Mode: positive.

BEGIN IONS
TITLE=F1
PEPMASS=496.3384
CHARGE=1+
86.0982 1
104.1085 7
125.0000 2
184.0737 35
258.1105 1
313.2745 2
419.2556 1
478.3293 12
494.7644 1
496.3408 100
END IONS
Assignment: [M+H]+ of LPC 16:0, C24H50NO7P (rule-based lipid annotation). The spectrum gives chain length, not branching or attachment site. tR 94 s.
Assigned peaks: 496.3408 = C24H51NO7P+ (precursor); 478.3293 = C24H49NO6P+ (loss of H2O); 313.2745 = C19H37O3+; 184.0737 = C5H15NO4P+; 125.0000 = C2H6O4P+

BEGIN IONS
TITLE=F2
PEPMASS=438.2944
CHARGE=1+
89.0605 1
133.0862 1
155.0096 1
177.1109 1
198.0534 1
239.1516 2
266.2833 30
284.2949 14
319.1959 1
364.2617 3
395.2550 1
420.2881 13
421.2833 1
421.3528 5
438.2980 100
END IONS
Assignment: Level 3: C21H44NO6P | [M+H]+ | LPE O-16:1 or isomer. The chain is known only by its carbons and double bonds. Class: ether lysophosphatidylethanolamine. tR 114 s.
Assigned peaks: 438.2980 = C21H45NO6P+ (precursor); 420.2881 = C21H43NO5P+ (loss of H2O); 364.2617 = C18H39NO4P+ (loss of C3H6O2); 284.2949 = C18H38NO+; 266.2833 = C18H36N+; 198.0534 = C5H13NO5P+; 155.0096 = C3H8O5P+

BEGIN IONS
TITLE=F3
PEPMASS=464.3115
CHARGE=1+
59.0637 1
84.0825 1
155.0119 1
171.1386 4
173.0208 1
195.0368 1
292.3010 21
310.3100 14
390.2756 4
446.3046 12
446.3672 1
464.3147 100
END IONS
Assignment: Lipid LPE O-18:2 (C23H46NO6P, [M+H]+); chains and positions are not fixed. tR 127 s.
Assigned peaks: 464.3147 = C23H47NO6P+ (precursor); 446.3046 = C23H45NO5P+ (loss of H2O); 390.2756 = C20H41NO4P+ (loss of C3H6O2); 310.3100 = C20H40NO+; 292.3010 = C20H38N+; 171.1386 = C10H19O2+

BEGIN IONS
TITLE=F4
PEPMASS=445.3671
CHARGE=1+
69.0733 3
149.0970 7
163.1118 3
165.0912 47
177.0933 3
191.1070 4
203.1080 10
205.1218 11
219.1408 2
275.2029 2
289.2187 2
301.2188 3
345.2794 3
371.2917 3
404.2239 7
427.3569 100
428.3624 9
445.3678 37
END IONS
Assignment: The ion is C29H49O3+. Class: Prenol lipids. tR 150 s.
Assigned peaks: 445.3678 = C29H49O3+ (precursor); 427.3569 = C29H47O2+ (loss of H2O); 205.1218 = C13H17O2+; 203.1080 = C13H15O2+; 165.0912 = C10H13O2+; 149.0970 = C10H13O+

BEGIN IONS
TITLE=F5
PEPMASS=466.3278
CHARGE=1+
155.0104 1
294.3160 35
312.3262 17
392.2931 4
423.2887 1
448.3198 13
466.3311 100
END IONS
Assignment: C23H49NO6P+; most likely C23H48NO6P as [M+H]+. No structure assigned. Class: Glycerophospholipids. tR 167 s.
Assigned peaks: 466.3311 = C23H49NO6P+ (precursor); 448.3198 = C23H47NO5P+ (loss of H2O); 392.2931 = C20H43NO4P+ (loss of C3H6O2); 312.3262 = C20H42NO+; 294.3160 = C20H40N+

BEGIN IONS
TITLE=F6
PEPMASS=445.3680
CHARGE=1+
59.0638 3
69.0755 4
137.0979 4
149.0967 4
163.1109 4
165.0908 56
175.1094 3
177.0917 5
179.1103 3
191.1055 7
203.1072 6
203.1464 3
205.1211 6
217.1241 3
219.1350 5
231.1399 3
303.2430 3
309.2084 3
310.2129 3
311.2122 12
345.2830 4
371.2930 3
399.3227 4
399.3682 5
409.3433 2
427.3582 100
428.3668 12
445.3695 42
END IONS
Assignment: The ion is C29H49O3+. Class: Prenol lipids. tR 182 s.
Possible structures for C29H48O3 [M+H]+ (probability): 0.09 Cc1c(C)c2c(c(C)c1O)CCC(C)(CCCC(C)CCCC(C)CCCC(C)C=O)O2 (in silico); 0.03 CC(C)=CCCC(C)CCCC(C)CCCC(C)(O)CCC1=C(C)C(=O)C(C)=C(C)C1=O; 0.88 not listed
Assigned peaks: 445.3695 = C29H49O3+ (precursor); 428.3668 = C29H48O2+•; 427.3582 = C29H47O2+ (loss of H2O); 203.1072 = C13H15O2+; 177.0917 = C11H13O2+; 165.0908 = C10H13O2+

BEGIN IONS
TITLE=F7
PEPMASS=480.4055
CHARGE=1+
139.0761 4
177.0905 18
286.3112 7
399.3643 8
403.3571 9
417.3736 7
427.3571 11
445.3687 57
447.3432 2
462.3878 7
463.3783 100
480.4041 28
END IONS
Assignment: C29H54NO4+; most likely C29H50O4 as [M+NH4]+. No structure assigned. tR 201 s.
Possible structures for C29H50O4 [M+NH4]+ (probability): 0.16 CC1=C(CCC(C)(O)CCCC(C)CCCC(C)CCCC(C)C)C(=O)C2(C)OC2(C)C1=O; 0.15 Alpha-Tocospiro A, CC(=O)C1(O)C(C)=C(C)C(=O)C12CCC(C)(CCCC(C)CCCC(C)CCCC(C)C)O2; 0.10 CC1=C(C)C(=O)C2(CCC(C)(O)CCCC(C)CCCC(C)CCCC(C)C)OC2(C)C1=O; 0.07 CC1=C2CCC(C)(CCCC(C)CCCC(C)CCCC(C)C)OC23OC3(C)C(C)(O)C1=O; 0.05 CC(=O)C12OC(C)(CCCC(C)CCCC(C)CCCC(C)C)CCC1(O)C(=O)C(C)=C2C; 0.47 not listed
Assigned peaks: 480.4041 = C29H54NO4+ (precursor); 463.3783 = C29H51O4+ (loss of NH3); 445.3687 = C29H49O3+ (loss of H2O + NH3); 427.3571 = C29H47O2+ (loss of 2 H2O + NH3); 417.3736 = C28H49O2+ (loss of CH5NO2); 403.3571 = C27H47O2+ (loss of C2H7NO2); 399.3643 = C28H47O+ (loss of CH7NO3); 286.3112 = C18H40NO+; 177.0905 = C11H13O2+

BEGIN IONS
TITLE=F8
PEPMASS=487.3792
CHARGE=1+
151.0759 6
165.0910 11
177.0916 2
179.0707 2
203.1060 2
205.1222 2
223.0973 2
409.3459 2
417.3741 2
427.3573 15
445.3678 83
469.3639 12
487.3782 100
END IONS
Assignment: The ion is C31H51O4+. tR 271 s.
Assigned peaks: 487.3782 = C31H51O4+ (precursor); 445.3678 = C29H49O3+ (loss of C2H2O); 427.3573 = C29H47O2+ (loss of C2H4O2); 165.0910 = C10H13O2+; 151.0759 = C9H11O2+

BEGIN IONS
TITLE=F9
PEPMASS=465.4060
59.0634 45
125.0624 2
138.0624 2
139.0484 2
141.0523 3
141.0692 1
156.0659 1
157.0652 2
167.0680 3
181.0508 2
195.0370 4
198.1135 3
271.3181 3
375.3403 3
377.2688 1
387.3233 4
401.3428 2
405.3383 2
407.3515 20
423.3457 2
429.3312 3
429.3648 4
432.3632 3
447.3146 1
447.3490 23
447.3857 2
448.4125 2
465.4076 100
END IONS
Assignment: Not annotated. tR 277 s.

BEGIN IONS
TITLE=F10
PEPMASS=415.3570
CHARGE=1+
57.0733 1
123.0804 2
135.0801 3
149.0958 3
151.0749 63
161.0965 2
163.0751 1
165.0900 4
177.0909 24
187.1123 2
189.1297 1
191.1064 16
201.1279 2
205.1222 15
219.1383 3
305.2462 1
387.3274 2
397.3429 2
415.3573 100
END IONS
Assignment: The ion is C28H47O2+. tR 292 s.
Assigned peaks: 415.3573 = C28H47O2+ (precursor); 219.1383 = C14H19O2+; 205.1222 = C13H17O2+; 191.1064 = C12H15O2+; 177.0909 = C11H13O2+; 151.0749 = C9H11O2+; 149.0958 = C10H13O+; 135.0801 = C9H11O+

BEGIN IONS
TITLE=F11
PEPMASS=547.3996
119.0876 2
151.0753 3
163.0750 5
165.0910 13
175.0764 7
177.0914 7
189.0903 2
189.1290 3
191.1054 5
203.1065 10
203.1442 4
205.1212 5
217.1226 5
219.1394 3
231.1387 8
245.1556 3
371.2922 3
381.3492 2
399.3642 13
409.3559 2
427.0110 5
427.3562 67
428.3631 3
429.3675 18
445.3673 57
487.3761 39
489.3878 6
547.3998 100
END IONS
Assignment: No annotation. tR 298 s.

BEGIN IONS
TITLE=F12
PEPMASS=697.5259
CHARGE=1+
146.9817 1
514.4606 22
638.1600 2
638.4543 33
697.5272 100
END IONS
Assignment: Lipid SM 32:1;O2 (C37H75N2O6P, [M+Na]+); chains and positions are not fixed. tR 302 s.
Assigned peaks: 697.5272 = C37H75N2NaO6P+ (precursor); 638.4543 = C34H66NNaO6P+ (loss of C3H9N)

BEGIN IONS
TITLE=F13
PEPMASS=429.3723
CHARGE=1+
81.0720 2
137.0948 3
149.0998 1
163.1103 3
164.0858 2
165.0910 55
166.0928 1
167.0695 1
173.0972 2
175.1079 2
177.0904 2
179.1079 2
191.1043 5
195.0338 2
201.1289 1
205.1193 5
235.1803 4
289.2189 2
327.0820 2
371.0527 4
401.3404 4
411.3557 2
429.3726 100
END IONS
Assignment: The ion is C29H49O2+. tR 308 s.
Assigned peaks: 429.3726 = C29H49O2+ (precursor); 401.3404 = C27H45O2+ (loss of C2H4); 177.0904 = C11H13O2+; 173.0972 = C12H13O+; 165.0910 = C10H13O2+

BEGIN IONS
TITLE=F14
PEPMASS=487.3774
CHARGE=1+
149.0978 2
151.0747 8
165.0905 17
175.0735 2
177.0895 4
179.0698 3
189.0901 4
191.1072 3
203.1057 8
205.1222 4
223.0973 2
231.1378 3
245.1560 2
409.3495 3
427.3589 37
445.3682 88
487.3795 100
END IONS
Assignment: The ion is C31H51O4+. tR 308 s.
Assigned peaks: 487.3795 = C31H51O4+ (precursor); 445.3682 = C29H49O3+ (loss of C2H2O); 427.3589 = C29H47O2+ (loss of C2H4O2); 205.1222 = C13H17O2+; 203.1057 = C13H15O2+; 189.0901 = C12H13O2+; 165.0905 = C10H13O2+; 151.0747 = C9H11O2+

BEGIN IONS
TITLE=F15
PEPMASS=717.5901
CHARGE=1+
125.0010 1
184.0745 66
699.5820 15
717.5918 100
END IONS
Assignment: Lipid: SM 35:1;O2 (C40H81N2O6P, [M+H]+). tR 337 s.
Assigned peaks: 717.5918 = C40H82N2O6P+ (precursor); 699.5820 = C40H80N2O5P+ (loss of H2O); 184.0745 = C5H15NO4P+

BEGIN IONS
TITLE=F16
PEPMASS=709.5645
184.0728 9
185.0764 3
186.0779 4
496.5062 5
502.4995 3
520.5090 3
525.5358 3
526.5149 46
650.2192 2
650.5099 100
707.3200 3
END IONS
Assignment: Unassigned. tR 344 s.

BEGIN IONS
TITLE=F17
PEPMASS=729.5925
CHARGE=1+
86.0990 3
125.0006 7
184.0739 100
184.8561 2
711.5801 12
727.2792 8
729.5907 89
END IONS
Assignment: Level 3: SM 36:2;O2 | C41H81N2O6P | [M+H]+. Sum composition; the individual chains are not resolved. tR 351 s.
Assigned peaks: 729.5907 = C41H82N2O6P+ (precursor); 711.5801 = C41H80N2O5P+ (loss of H2O); 184.0739 = C5H15NO4P+; 125.0006 = C2H6O4P+

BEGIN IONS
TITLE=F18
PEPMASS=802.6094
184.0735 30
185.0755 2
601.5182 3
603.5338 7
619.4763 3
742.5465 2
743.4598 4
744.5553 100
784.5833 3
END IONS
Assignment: Unknown. tR 352 s.

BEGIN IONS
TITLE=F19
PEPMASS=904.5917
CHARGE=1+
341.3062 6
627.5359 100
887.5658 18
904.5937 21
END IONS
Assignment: C47H87NO13P+; most likely C47H83O13P as [M+NH4]+. No structure assigned. Class: Glycerophospholipids. tR 353 s.
Assigned peaks: 904.5937 = C47H87NO13P+ (precursor); 887.5658 = C47H84O13P+ (loss of NH3); 627.5359 = C41H71O4+; 341.3062 = C21H41O3+

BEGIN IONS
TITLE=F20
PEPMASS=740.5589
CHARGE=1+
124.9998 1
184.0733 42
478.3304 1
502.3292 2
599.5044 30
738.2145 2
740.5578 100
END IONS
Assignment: Lipid: PC O-34:4 (C42H78NO7P, [M+H]+). tR 357 s.
Assigned peaks: 740.5578 = C42H79NO7P+ (precursor); 599.5044 = C39H67O4+; 502.3292 = C26H49NO6P+; 184.0733 = C5H15NO4P+

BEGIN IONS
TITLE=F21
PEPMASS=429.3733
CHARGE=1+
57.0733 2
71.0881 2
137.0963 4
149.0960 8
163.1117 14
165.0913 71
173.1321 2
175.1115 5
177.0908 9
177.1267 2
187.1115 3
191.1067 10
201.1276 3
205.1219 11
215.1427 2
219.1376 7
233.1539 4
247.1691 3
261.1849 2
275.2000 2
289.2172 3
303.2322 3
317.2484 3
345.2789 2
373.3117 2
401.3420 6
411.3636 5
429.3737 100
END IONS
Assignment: The ion is C29H49O2+. Class: Prenol lipids. tR 366 s.
Possible structures (probability): 0.12 Cc1c(C)c2c(c(C)c1O)C=CC(C)(CCCC(C)CCCC(C)CCCC(C)C)O2 as [M+H]+; 0.09 Tocopherylquinone, CC1=C(C)C(=O)C(CCC(C)(O)CCCC(C)CCCC(C)CCCC(C)C)=C(C)C1=O as [M+H-H2O]+; 0.04 Cc1c(C)c2c(c(C)c1O)CCC(C)(CCCC(C)CCCC(C)CCCC(C)(C)O)O2 as [M+H-H2O]+; 0.03 13-hydroxy-alpha-tocopherol, Cc1c(C)c2c(c(C)c1O)CCC(C)(CCCC(C)CCCC(C)CCCC(C)CO)O2 as [M+H-H2O]+; 0.72 not listed
Assigned peaks: 429.3737 = C29H49O2+ (precursor); 411.3636 = C29H47O+ (loss of H2O); 401.3420 = C27H45O2+ (loss of C2H4); 303.2322 = C20H31O2+; 289.2172 = C19H29O2+; 233.1539 = C15H21O2+; 219.1376 = C14H19O2+; 205.1219 = C13H17O2+; 201.1276 = C14H17O+; 191.1067 = C12H15O2+; 177.0908 = C11H13O2+; 175.1115 = C12H15O+; 165.0913 = C10H13O2+; 163.1117 = C11H15O+; 149.0960 = C10H13O+; 137.0963 = C9H13O+

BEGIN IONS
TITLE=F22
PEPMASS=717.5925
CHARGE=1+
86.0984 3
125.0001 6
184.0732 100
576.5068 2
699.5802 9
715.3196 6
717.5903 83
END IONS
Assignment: [M+H]+ of SM 35:1;O2, C40H81N2O6P (rule-based lipid annotation). Sum composition; the individual chains are not resolved. tR 367 s.
Assigned peaks: 717.5903 = C40H82N2O6P+ (precursor); 699.5802 = C40H80N2O5P+ (loss of H2O); 184.0732 = C5H15NO4P+; 125.0001 = C2H6O4P+

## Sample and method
Source: Homo sapiens
Method: QTOF positive mode
Material: white subcutaneous adipose tissue
Data set: Metabolomics Workbench ST000662 - GNPS - Lipidomics of hormone-sensitive lipase variants
Accession: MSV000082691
